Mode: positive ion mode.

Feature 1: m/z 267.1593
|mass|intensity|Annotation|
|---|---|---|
|81.070|72|C6H9+ (C9H14O4 lost)|
|83.086|132|C6H11+ (C9H12O4 lost)|
|91.054|999|C7H7+ (C8H16O4 lost)|
|93.070|45|C7H9+ (C8H14O4 lost)|
|95.085|98|C7H11+ (C8H12O4 lost)|
|99.080|118|C6H11O+ (C9H12O3 lost)|
|103.039|63|C4H7O3+ (C11H16O lost)|
|105.070|50|C8H9+ (C7H14O4 lost)|
|107.086|70|C8H11+ (C7H12O4 lost)|
|109.065|75|C7H9O+ (C8H14O3 lost)|
|109.101|76|C8H13+ (C7H10O4 lost)|
|119.049|41|C8H7O+ (C7H16O3 lost)|
|119.086|59|C9H11+ (C6H12O4 lost)|
|121.101|60|C9H13+ (C6H10O4 lost)|
|123.044|103|C7H7O2+ (C8H16O2 lost)|
|123.080|39||
|123.117|43|C9H15+ (C6H8O4 lost)|
|133.101|73|C10H13+ (C5H10O4 lost)|
|135.116|44|C10H15+ (C5H8O4 lost)|
|137.060|108|C8H9O2+ (C7H14O2 lost)|
|147.117|57|C11H15+ (C4H8O4 lost)|
|151.075|109|C9H11O2+ (C6H12O2 lost)|
|161.096|49|C11H13O+ (C4H10O3 lost)|
|161.133|54|C12H17+ (C3H6O4 lost)|
|175.112|42|C12H15O+ (C3H8O3 lost)|
|179.107|91|C11H15O2+ (C4H8O2 lost)|
|179.143|38||
|189.128|78|C13H17O+ (C2H6O3 lost)|
|191.106|55|C12H15O2+ (C3H8O2 lost)|
|193.123|49|C12H17O2+ (C3H6O2 lost)|
|207.138|198|C13H19O2+ (C2H4O2 lost)|
|211.132|88|C12H19O3+ (C3H4O lost)|
|217.122|38||
|235.133|828|C14H19O3+ (CH4O lost)|
|249.185|41||
|253.144|110|C14H21O4+ (CH2 lost)|
Annotation?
Ion C15H23O4+, likely [M+H]+ of C15H22O4; structure open. It comes off at 598 s.

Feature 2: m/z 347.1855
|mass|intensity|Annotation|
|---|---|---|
|81.070|48|C6H9+|
|91.054|36||
|93.070|152|C7H9+|
|95.086|49|C7H11+|
|105.070|51|C8H9+|
|107.086|96|C8H11+|
|109.101|55|C8H13+|
|121.101|131|C9H13+|
|126.055|47||
|129.055|43|C6H9O3+|
|133.101|236|C10H13+|
|147.065|42|C6H11O4+|
|151.112|135|C10H15O+ (C10H12O4 lost)|
|167.070|186|C9H11O3+ (C11H16O2 lost)|
|191.071|66|C11H11O3+ (C9H16O2 lost)|
|197.081|37||
|209.081|960|C11H13O4+ (C9H14O lost)|
|223.096|190|C12H15O4+ (C8H12O lost)|
|233.081|97|C13H13O4+ (C7H14O lost)|
|235.097|169|C13H15O4+ (C7H12O lost)|
|249.112|87|C14H17O4+ (C6H10O lost)|
|261.112|106|C15H17O4+ (C5H10O lost)|
|287.164|50|C18H23O3+ (C2H4O2 lost)|
|297.185|36||
|305.174|62|C18H25O4+ (C2H2O lost)|
|329.175|999|C20H25O4+ (H2O lost)|
|347.184|459|precursor|
Annotation?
Ion formula probably C20H27O5+. It comes off at 608 s.

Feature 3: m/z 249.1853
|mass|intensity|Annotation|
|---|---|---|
|81.070|50|C6H9+ (C10H16O2 lost)|
|83.086|18|C6H11+ (C10H14O2 lost)|
|93.070|27|C7H9+ (C9H16O2 lost)|
|95.085|90|C7H11+ (C9H14O2 lost)|
|105.070|19|C8H9+ (C8H16O2 lost)|
|107.085|117|C8H11+ (C8H14O2 lost)|
|109.101|57|C8H13+ (C8H12O2 lost)|
|119.085|47|C9H11+ (C7H14O2 lost)|
|121.101|82|C9H13+ (C7H12O2 lost)|
|123.117|32|C9H15+ (C7H10O2 lost)|
|133.101|142|C10H13+ (C6H12O2 lost)|
|135.117|42|C10H15+ (C6H10O2 lost)|
|137.132|19|C10H17+ (C6H8O2 lost)|
|145.101|35|C11H13+ (C5H12O2 lost)|
|147.117|146|C11H15+ (C5H10O2 lost)|
|149.132|35|C11H17+ (C5H8O2 lost)|
|157.101|38||
|159.117|23|C12H15+ (C4H10O2 lost)|
|161.132|94|C12H17+ (C4H8O2 lost)|
|163.148|191|C12H19+ (C4H6O2 lost)|
|165.127|88|C11H17O+ (C5H8O lost)|
|171.117|89|C13H15+ (C3H10O2 lost)|
|173.132|143|C13H17+ (C3H8O2 lost)|
|177.164|100|C13H21+ (C3H4O2 lost)|
|179.143|19|C12H19O+ (C4H6O lost)|
|179.179|19|C13H23+ (C3H2O2 lost)|
|185.132|24|C14H17+ (C2H8O2 lost)|
|189.164|131|C14H21+ (C2H4O2 lost)|
|198.140|34||
|203.179|170|C15H23+ (CH2O2 lost)|
|207.139|19||
|207.174|103|C14H23O+ (C2H2O lost)|
|213.164|443|C16H21+ (2 H2O lost)|
|221.190|85|C15H25O+ (CO lost)|
|231.174|255|C16H23O+ (H2O lost)|
|249.185|999|precursor|
Identity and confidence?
Ion C16H25O2+, likely [M+H]+ of C16H24O2; structure open. It comes off at 594 s.

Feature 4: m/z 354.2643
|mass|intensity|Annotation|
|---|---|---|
|81.070|45|C6H9+|
|85.065|85|C5H9O+|
|93.070|37||
|95.086|173|C7H11+|
|107.086|51|C8H11+|
|109.101|45|C8H13+|
|113.096|254|C7H13O+|
|119.086|52|C9H11+|
|121.101|46|C9H13+|
|133.101|58|C10H13+|
|143.086|43|C11H11+|
|145.101|88|C11H13+|
|157.101|46|C12H13+ (C8H23NO4 lost)|
|159.117|76|C12H15+ (C8H21NO4 lost)|
|171.117|42|C13H15+ (C7H21NO4 lost)|
|175.112|143|C12H15O+ (C8H21NO3 lost)|
|185.132|94|C14H17+ (C6H19NO4 lost)|
|187.148|137|C14H19+ (C6H17NO4 lost)|
|199.148|45||
|201.164|175||
|227.180|104|C17H23+ (C3H13NO4 lost)|
|229.159|49||
|231.139|46||
|241.195|106|C18H25+ (C2H11NO4 lost)|
|245.154|82||
|245.190|100|C17H25O+ (C3H11NO3 lost)|
|247.169|161||
|259.206|83|C18H27O+ (C2H9NO3 lost)|
|261.185|42|C17H25O2+ (C3H11NO2 lost)|
|269.190|85|C19H25O+ (CH11NO3 lost)|
|287.201|430|C19H27O2+ (CH9NO2 lost)|
|301.216|63|C20H29O2+ (2 H2O + NH3 lost)|
|304.235|70||
|305.211|999|C19H29O3+ (CH7NO lost)|
|319.227|55|C20H31O3+ (H2O + NH3 lost)|
|337.238|49|C20H33O4+ (NH3 lost)|
Which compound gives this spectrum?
Ion C20H36NO4+, likely [M+NH4]+ of C20H32O4; structure open. It comes off at 621 s.

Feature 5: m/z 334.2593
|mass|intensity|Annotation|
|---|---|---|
|81.070|317|C6H9+|
|83.086|180|C6H11+|
|89.060|122||
|91.054|129|C7H7+|
|93.070|182|C7H9+|
|95.086|426|C7H11+|
|97.101|118|C7H13+|
|107.085|141|C8H11+|
|109.101|326|C8H13+|
|119.086|222|C9H11+|
|121.101|154|C9H13+|
|123.081|154|C8H11O+|
|127.112|107|C8H15O+|
|129.055|140|C6H9O3+|
|133.101|217|C10H13+|
|135.117|196|C10H15+ (C7H21NO5 lost)|
|147.117|131|C11H15+ (C6H21NO5 lost)|
|149.132|108|C11H17+ (C6H19NO5 lost)|
|155.107|330|C9H15O2+ (C8H21NO3 lost)|
|183.174|999|C12H23O+ (C5H13NO4 lost)|
|197.132|105||
|207.102|193||
|217.122|112||
|225.128|112||
|231.159|121|C12H23O4+ (C5H13NO lost)|
|243.139|122||
|245.227|126||
|253.196|143||
|257.154|183||
|263.238|164||
|271.206|137||
|280.264|174||
|285.149|187||
|288.204|211||
|299.200|224||
|317.211|190||
What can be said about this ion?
Ion C17H36NO5+, likely [M+NH4]+ of C17H32O5; structure open. It comes off at 619 s.

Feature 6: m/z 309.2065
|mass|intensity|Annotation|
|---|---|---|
|83.086|39||
|85.029|933|C4H5O2+|
|87.044|135|C4H7O2+|
|115.039|924|C5H7O3+ (C13H22O lost)|
|119.086|38||
|133.101|88|C10H13+ (C8H16O4 lost)|
|137.060|55|C8H9O2+ (C10H20O2 lost)|
|147.117|32||
|161.096|109|C11H13O+ (C7H16O3 lost)|
|165.055|108|C9H9O3+ (C9H20O lost)|
|175.112|350|C12H15O+ (C6H14O3 lost)|
|179.107|51|C11H15O2+ (C7H14O2 lost)|
|193.122|185|C12H17O2+ (C6H12O2 lost)|
|203.107|132||
|221.117|999|C13H17O3+ (C5H12O lost)|
|249.185|48|C16H25O2+ (C2H4O2 lost)|
|253.144|200|C14H21O4+ (C4H8 lost)|
|277.180|51|C17H25O3+ (CH4O lost)|
|281.211|33||
|309.207|117|precursor|
What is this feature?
Ion C18H29O4+, likely [M+H]+ of C18H28O4; structure open. It comes off at 618 s.

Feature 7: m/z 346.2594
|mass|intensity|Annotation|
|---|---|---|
|81.070|243|C6H9+|
|83.086|74|C6H11+|
|93.070|59|C7H9+|
|95.086|278|C7H11+|
|97.101|74|C7H13+|
|107.086|101|C8H11+|
|109.101|244|C8H13+|
|111.081|54|C7H11O+|
|119.086|99|C9H11+|
|121.101|214|C9H13+|
|123.117|111|C9H15+|
|125.096|103|C8H13O+|
|131.086|70|C10H11+|
|133.101|83|C10H13+|
|135.080|58|C9H11O+|
|135.117|212|C10H15+|
|137.096|98|C9H13O+|
|139.075|229|C8H11O2+|
|139.112|64|C9H15O+|
|145.101|91|C11H13+|
|153.091|295|C9H13O2+ (C9H23NO3 lost)|
|167.107|86|C10H15O2+ (C8H21NO3 lost)|
|173.132|70|C13H17+ (C5H19NO5 lost)|
|181.086|68|C10H13O3+ (C8H23NO2 lost)|
|199.097|77||
|201.164|644|C15H21+ (C3H15NO5 lost)|
|203.180|108|C15H23+ (C3H13NO5 lost)|
|219.175|661|C15H23O+ (C3H13NO4 lost)|
|221.190|114|C15H25O+ (C3H11NO4 lost)|
|237.185|84|C15H25O2+ (C3H11NO3 lost)|
|247.170|146|C16H23O2+ (C2H13NO3 lost)|
|251.201|999|C16H27O2+ (C2H9NO3 lost)|
|253.216|70|C16H29O2+ (C2H7NO3 lost)|
|265.180|271|C16H25O3+ (C2H11NO2 lost)|
|283.190|95|C16H27O4+ (C2H9NO lost)|
|297.206|175|C17H29O4+ (CH7NO lost)|
Identity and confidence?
Ion formula C18H36NO5+; adduct and structure open. It comes off at 617 s.

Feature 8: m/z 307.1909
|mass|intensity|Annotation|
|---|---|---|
|81.070|323|C6H9+|
|93.070|405|C7H9+|
|95.086|457|C7H11+|
|99.081|254|C6H11O+|
|105.070|439|C8H9+|
|107.086|541|C8H11+|
|109.101|366|C8H13+ (C10H14O4 lost)|
|119.086|531|C9H11+ (C9H16O4 lost)|
|121.101|313|C9H13+ (C9H14O4 lost)|
|131.086|268|C10H11+ (C8H16O4 lost)|
|133.101|496|C10H13+ (C8H14O4 lost)|
|135.081|271|C9H11O+ (C9H16O3 lost)|
|137.096|258|C9H13O+ (C9H14O3 lost)|
|145.101|446|C11H13+ (C7H14O4 lost)|
|147.080|296|C10H11O+ (C8H16O3 lost)|
|149.096|287|C10H13O+ (C8H14O3 lost)|
|157.101|296|C12H13+ (C6H14O4 lost)|
|159.117|471|C12H15+ (C6H12O4 lost)|
|161.096|281|C11H13O+ (C7H14O3 lost)|
|161.133|333|C12H17+ (C6H10O4 lost)|
|169.101|292||
|172.956|600||
|177.127|275|C12H17O+ (C6H10O3 lost)|
|187.148|366|C14H19+ (C4H8O4 lost)|
|197.133|313|C15H17+ (C3H10O4 lost)|
|201.164|312|C15H21+ (C3H6O4 lost)|
|211.148|788|C16H19+ (C2H8O4 lost)|
|216.982|896||
|221.154|812|C14H21O2+ (C4H6O2 lost)|
|229.159|999|C16H21O+ (C2H6O3 lost)|
|231.175|314|C16H23O+ (C2H4O3 lost)|
|247.169|281|C16H23O2+ (C2H4O2 lost)|
|257.154|560|C17H21O2+ (CH6O2 lost)|
|275.164|417|C17H23O3+ (CH4O lost)|
|289.180|476|C18H25O3+ (H2O lost)|
|307.190|557|precursor|
Which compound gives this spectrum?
Ion formula C18H27O4+; adduct and structure open. It comes off at 595 s.

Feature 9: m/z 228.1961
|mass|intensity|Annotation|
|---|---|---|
|79.054|50|C6H7+ (C7H19NO2 lost)|
|81.070|424|C6H9+ (C7H17NO2 lost)|
|83.086|385|C6H11+ (C7H15NO2 lost)|
|85.065|57|C5H9O+ (C8H17NO lost)|
|91.054|53|C7H7+ (C6H19NO2 lost)|
|93.070|125|C7H9+ (C6H17NO2 lost)|
|95.086|999|C7H11+ (C6H15NO2 lost)|
|97.065|85|C6H9O+ (C7H17NO lost)|
|97.101|285|C7H13+ (C6H13NO2 lost)|
|99.080|35||
|105.070|78|C8H9+ (C5H17NO2 lost)|
|107.086|80|C8H11+ (C5H15NO2 lost)|
|109.101|661|C8H13+ (C5H13NO2 lost)|
|111.080|114|C7H11O+ (C6H15NO lost)|
|111.117|45|C8H15+ (C5H11NO2 lost)|
|119.086|183|C9H11+ (C4H15NO2 lost)|
|121.101|62|C9H13+ (C4H13NO2 lost)|
|123.080|55|C8H11O+ (C5H15NO lost)|
|123.117|88|C9H15+ (C4H11NO2 lost)|
|125.096|34||
|129.091|31||
|133.101|232|C10H13+ (C3H13NO2 lost)|
|135.117|73|C10H15+ (C3H11NO2 lost)|
|137.096|85||
|147.117|126|C11H15+ (C2H11NO2 lost)|
|149.133|76|C11H17+ (C2H9NO2 lost)|
|151.112|36||
|151.148|114|C11H19+ (C2H7NO2 lost)|
|175.148|705|C13H19+ (2 H2O + NH3 lost)|
|193.159|281|C13H21O+ (H2O + NH3 lost)|
|210.185|30||
|211.169|88|C13H23O2+ (NH3 lost)|
|228.196|120|precursor|
Annotation?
Ion formula C13H26NO2+; adduct and structure open. Class: Fatty Acyls. It comes off at 616 s.

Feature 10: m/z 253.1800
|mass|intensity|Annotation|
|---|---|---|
|81.070|118|C6H9+ (C9H16O3 lost)|
|87.044|131|C4H7O2+ (C11H18O lost)|
|91.054|999|C7H7+ (C8H18O3 lost)|
|93.070|82|C7H9+ (C8H16O3 lost)|
|95.086|164|C7H11+ (C8H14O3 lost)|
|105.070|94|C8H9+ (C7H16O3 lost)|
|107.086|124|C8H11+ (C7H14O3 lost)|
|109.101|128|C8H13+ (C7H12O3 lost)|
|119.086|192|C9H11+ (C6H14O3 lost)|
|121.101|88|C9H13+ (C6H12O3 lost)|
|123.081|85|C8H11O+ (C7H14O2 lost)|
|123.117|69|C9H15+ (C6H10O3 lost)|
|133.101|139|C10H13+ (C5H12O3 lost)|
|135.117|73|C10H15+ (C5H10O3 lost)|
|137.096|69|C9H13O+ (C6H12O2 lost)|
|141.055|188|C7H9O3+ (C8H16 lost)|
|143.085|79||
|147.080|138||
|147.116|78|C11H15+ (C4H10O3 lost)|
|157.101|88|C12H13+ (C3H12O3 lost)|
|159.117|104|C12H15+ (C3H10O3 lost)|
|161.097|61||
|161.132|142|C12H17+ (C3H8O3 lost)|
|165.091|71|C10H13O2+ (C5H12O lost)|
|171.117|64|C13H15+ (C2H10O3 lost)|
|172.124|86||
|175.148|198|C13H19+ (C2H6O3 lost)|
|179.106|186|C11H15O2+ (C4H10O lost)|
|193.122|69|C12H17O2+ (C3H8O lost)|
|193.159|180|C13H21O+ (C2H4O2 lost)|
|197.117|796|C11H17O3+ (C4H8 lost)|
|203.143|109|C14H19O+ (CH6O2 lost)|
|211.148|65||
|221.154|257|C14H21O2+ (CH4O lost)|
|235.171|94||
|253.178|92|precursor|
Best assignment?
Ion formula C15H25O3+; adduct and structure open. It comes off at 601 s.

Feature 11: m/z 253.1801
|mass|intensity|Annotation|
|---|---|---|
|95.049|42|C6H7O+ (C9H18O2 lost)|
|97.028|105|C5H5O2+ (C10H20O lost)|
|99.044|32||
|123.044|100|C7H7O2+ (C8H18O lost)|
|141.055|541|C7H9O3+ (C8H16 lost)|
|151.112|45|C10H15O+ (C5H10O2 lost)|
|179.107|213|C11H15O2+ (C4H10O lost)|
|197.117|999|C11H17O3+ (C4H8 lost)|
|253.180|152|precursor|
Best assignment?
Ion C15H25O3+, likely [M+H]+ of C15H24O3; structure open. It comes off at 596 s.
Possible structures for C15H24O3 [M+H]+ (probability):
  5,7-ditert-butyl-8-oxabicyclo[3.2.1]octane-3,6-dione, CC(C)(C)C1C(=O)C2(C(C)(C)C)CC(=O)CC1O2: 0.09
  CC(C)(C)CC(=O)C=CC=CC(=O)OC(C)(C)C (in silico): 0.04
  other: 0.87

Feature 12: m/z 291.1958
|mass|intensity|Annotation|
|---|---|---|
|81.069|39||
|85.101|156|C6H13+|
|89.060|226||
|91.054|30||
|93.070|32||
|95.086|50|C7H11+ (C11H16O3 lost)|
|105.070|30||
|107.086|41|C8H11+ (C10H16O3 lost)|
|109.101|50|C8H13+ (C10H14O3 lost)|
|119.086|44|C9H11+ (C9H16O3 lost)|
|121.101|50|C9H13+ (C9H14O3 lost)|
|133.086|42||
|133.101|39||
|135.081|37||
|145.101|57|C11H13+ (C7H14O3 lost)|
|147.117|30||
|151.097|107||
|157.101|53|C12H13+ (C6H14O3 lost)|
|159.117|47|C12H15+ (C6H12O3 lost)|
|171.117|69|C13H15+ (C5H12O3 lost)|
|199.148|33||
|213.164|143|C16H21+ (C2H6O3 lost)|
|217.122|33||
|231.138|34||
|231.174|47|C16H23O+ (C2H4O2 lost)|
|233.154|42|C15H21O2+ (C3H6O lost)|
|241.159|52|C17H21O+ (CH6O2 lost)|
|249.185|999|C16H25O2+ (C2H2O lost)|
|259.169|180|C17H23O2+ (CH4O lost)|
|273.185|68|C18H25O2+ (H2O lost)|
|291.196|615|precursor|
Identity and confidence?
Ion formula C18H27O3+; adduct and structure open. It comes off at 609 s.

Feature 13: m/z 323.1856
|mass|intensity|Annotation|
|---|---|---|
|81.070|96|C6H9+|
|85.065|63|C5H9O+|
|93.070|88|C7H9+|
|95.086|158|C7H11+|
|105.070|66|C8H9+|
|107.086|120|C8H11+|
|109.101|163|C8H13+|
|113.096|54|C7H13O+|
|119.086|104|C9H11+|
|121.101|88|C9H13+|
|133.101|87|C10H13+ (C8H14O5 lost)|
|135.081|59|C9H11O+ (C9H16O4 lost)|
|145.101|70|C11H13+ (C7H14O5 lost)|
|147.081|72|C10H11O+ (C8H16O4 lost)|
|147.117|71|C11H15+ (C7H12O5 lost)|
|149.096|61|C10H13O+ (C8H14O4 lost)|
|153.091|64|C9H13O2+ (C9H14O3 lost)|
|157.101|72|C12H13+ (C6H14O5 lost)|
|159.117|66|C12H15+ (C6H12O5 lost)|
|161.060|132|C10H9O2+ (C8H18O3 lost)|
|167.106|60|C10H15O2+ (C8H12O3 lost)|
|171.117|97|C13H15+ (C5H12O5 lost)|
|179.106|62|C11H15O2+ (C7H12O3 lost)|
|187.148|59|C14H19+ (C4H8O5 lost)|
|193.086|139|C11H13O3+ (C7H14O2 lost)|
|201.164|57|C15H21+ (C3H6O5 lost)|
|245.190|90|C17H25O+ (CH2O4 lost)|
|249.149|309|C15H21O3+ (C3H6O2 lost)|
|263.202|72||
|273.185|60||
|287.201|109||
|291.160|116|C17H23O4+ (CH4O lost)|
|291.196|56||
|305.175|84|C18H25O4+ (H2O lost)|
|305.212|71||
|323.184|999|precursor|
What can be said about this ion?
Ion formula C18H27O5+; adduct and structure open. It comes off at 608 s.

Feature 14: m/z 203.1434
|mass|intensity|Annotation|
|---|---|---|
|83.049|51|C5H7O+ (C9H12 lost)|
|105.070|37|C8H9+ (C6H10O lost)|
|119.086|48|C9H11+ (C5H8O lost)|
|133.065|77|C9H9O+ (C5H10 lost)|
|133.101|37|C10H13+ (C4H6O lost)|
|143.086|52|C11H11+ (C3H8O lost)|
|147.081|38|C10H11O+ (C4H8 lost)|
|155.085|36||
|157.101|86|C12H13+ (C2H6O lost)|
|159.117|61|C12H15+ (C2H4O lost)|
|161.096|55|C11H13O+ (C3H6 lost)|
|161.132|40|C12H17+ (C2H2O lost)|
|170.109|454|C13H14+•|
|173.133|40|C13H17+ (CH2O lost)|
|185.133|910|C14H17+ (H2O lost)|
|203.143|999|precursor|
What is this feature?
Ion formula C14H19O+; adduct and structure open. It comes off at 605 s.

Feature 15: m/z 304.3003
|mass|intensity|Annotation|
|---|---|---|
|91.054|441|C7H7+|
|212.237|262|C14H30N+ (C7H8 lost)|
|304.300|999|precursor|
Identity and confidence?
Ion formula C21H38N+; adduct and structure open. Class: Benzene and substituted derivatives. It comes off at 623 s.

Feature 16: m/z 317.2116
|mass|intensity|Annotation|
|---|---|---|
|81.070|222|C6H9+|
|93.070|194|C7H9+|
|95.086|362|C7H11+|
|105.070|175|C8H9+|
|107.085|290|C8H11+|
|109.101|324|C8H13+|
|119.086|195|C9H11+ (C11H18O3 lost)|
|121.101|208|C9H13+ (C11H16O3 lost)|
|131.086|129|C10H11+ (C10H18O3 lost)|
|133.101|210|C10H13+ (C10H16O3 lost)|
|137.060|126|C8H9O2+ (C12H20O lost)|
|137.096|146|C9H13O+ (C11H16O2 lost)|
|145.101|232|C11H13+ (C9H16O3 lost)|
|147.117|188|C11H15+ (C9H14O3 lost)|
|149.096|123|C10H13O+ (C10H16O2 lost)|
|149.133|156|C11H17+ (C9H12O3 lost)|
|151.112|337|C10H15O+ (C10H14O2 lost)|
|157.101|135|C12H13+ (C8H16O3 lost)|
|159.117|176|C12H15+ (C8H14O3 lost)|
|161.133|136|C12H17+ (C8H12O3 lost)|
|163.112|154|C11H15O+ (C9H14O2 lost)|
|165.091|154|C10H13O2+ (C10H16O lost)|
|171.117|146|C13H15+ (C7H14O3 lost)|
|173.096|131|C12H13O+ (C8H16O2 lost)|
|175.112|126|C12H15O+ (C8H14O2 lost)|
|183.117|124|C14H15+ (C6H14O3 lost)|
|191.107|127|C12H15O2+ (C8H14O lost)|
|197.132|144|C15H17+ (C5H12O3 lost)|
|201.127|130|C14H17O+ (C6H12O2 lost)|
|215.143|139|C15H19O+ (C5H10O2 lost)|
|243.138|130|C16H19O2+ (C4H10O lost)|
|257.190|131|C18H25O+ (C2H4O2 lost)|
|271.206|336|C19H27O+ (CH2O2 lost)|
|289.216|203|C19H29O2+ (CO lost)|
|299.201|293|C20H27O2+ (H2O lost)|
|317.211|999|precursor|
Identity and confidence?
Ion formula C20H29O3+; adduct and structure open. It comes off at 623 s.

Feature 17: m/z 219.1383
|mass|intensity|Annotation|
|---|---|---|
|81.070|126|C6H9+ (C8H10O2 lost)|
|93.070|173|C7H9+ (C7H10O2 lost)|
|95.049|116|C6H7O+ (C8H12O lost)|
|95.086|185|C7H11+ (C7H8O2 lost)|
|97.065|187|C6H9O+ (C8H10O lost)|
|97.101|113|C7H13+ (C7H6O2 lost)|
|105.070|224|C8H9+ (C6H10O2 lost)|
|107.086|257|C8H11+ (C6H8O2 lost)|
|109.064|114|C7H9O+ (C7H10O lost)|
|109.101|168|C8H13+ (C6H6O2 lost)|
|117.069|162|C9H9+ (C5H10O2 lost)|
|119.086|209|C9H11+ (C5H8O2 lost)|
|121.065|174|C8H9O+ (C6H10O lost)|
|121.101|241|C9H13+ (C5H6O2 lost)|
|123.080|137|C8H11O+ (C6H8O lost)|
|131.085|269|C10H11+ (C4H8O2 lost)|
|133.101|218|C10H13+ (C4H6O2 lost)|
|135.081|502|C9H11O+ (C5H8O lost)|
|135.116|158|C10H15+ (C4H4O2 lost)|
|145.101|308|C11H13+ (C3H6O2 lost)|
|149.096|196|C10H13O+ (C4H6O lost)|
|159.081|206|C11H11O+ (C3H8O lost)|
|159.117|654|C12H15+ (C2H4O2 lost)|
|161.095|112||
|161.133|204|C12H17+ (C2H2O2 lost)|
|163.074|119|C10H11O2+ (C4H8 lost)|
|163.112|196|C11H15O+ (C3H4O lost)|
|173.095|169||
|173.133|436|C13H17+ (CH2O2 lost)|
|175.110|142||
|177.128|215|C12H17O+ (C2H2O lost)|
|183.117|199|C14H15+ (2 H2O lost)|
|191.143|218|C13H19O+ (CO lost)|
|201.128|377|C14H17O+ (H2O lost)|
|201.164|360||
|219.139|999|precursor|
What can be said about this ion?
Ion formula C14H19O2+; adduct and structure open. It comes off at 626 s.

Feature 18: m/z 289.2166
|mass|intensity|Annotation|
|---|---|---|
|81.070|87|C6H9+|
|85.065|999|C5H9O+|
|93.070|77|C7H9+ (C12H20O2 lost)|
|95.086|95|C7H11+ (C12H18O2 lost)|
|105.070|71|C8H9+ (C11H20O2 lost)|
|107.086|89|C8H11+ (C11H18O2 lost)|
|109.101|148|C8H13+ (C11H16O2 lost)|
|113.060|99|C6H9O2+ (C13H20 lost)|
|119.086|78|C9H11+ (C10H18O2 lost)|
|121.101|84|C9H13+ (C10H16O2 lost)|
|131.086|59|C10H11+ (C9H18O2 lost)|
|133.101|83|C10H13+ (C9H16O2 lost)|
|135.117|95|C10H15+ (C9H14O2 lost)|
|145.101|110|C11H13+ (C8H16O2 lost)|
|147.117|73|C11H15+ (C8H14O2 lost)|
|149.096|60|C10H13O+ (C9H16O lost)|
|159.117|115|C12H15+ (C7H14O2 lost)|
|161.133|55|C12H17+ (C7H12O2 lost)|
|169.101|58||
|171.117|64|C13H15+ (C6H14O2 lost)|
|173.132|79|C13H17+ (C6H12O2 lost)|
|187.112|87|C13H15O+ (C6H14O lost)|
|187.148|71|C14H19+ (C5H10O2 lost)|
|189.091|55|C12H13O2+ (C7H16 lost)|
|197.132|127||
|211.148|75|C16H19+ (C3H10O2 lost)|
|215.143|176|C15H19O+ (C4H10O lost)|
|229.159|102|C16H21O+ (C3H8O lost)|
|229.195|62|C17H25+ (C2H4O2 lost)|
|231.174|59|C16H23O+ (C3H6O lost)|
|243.211|124|C18H27+ (CH2O2 lost)|
|253.196|82|C19H25+ (2 H2O lost)|
|257.154|70||
|271.170|70||
|271.206|291|C19H27O+ (H2O lost)|
|289.216|336|precursor|
What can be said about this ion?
Ion formula C19H29O2+; adduct and structure open. It comes off at 611 s.

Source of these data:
Source given for the study: environmental samples
MS platform: Q Exactive
Preparation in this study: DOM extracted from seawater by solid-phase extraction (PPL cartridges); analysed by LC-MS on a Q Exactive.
Extract: solid-phase extraction (PPL)
Method: Q Exactive LC-MS
Setting: coral reef
Material: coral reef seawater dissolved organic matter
Title: DOM - Curacao Coral Reef
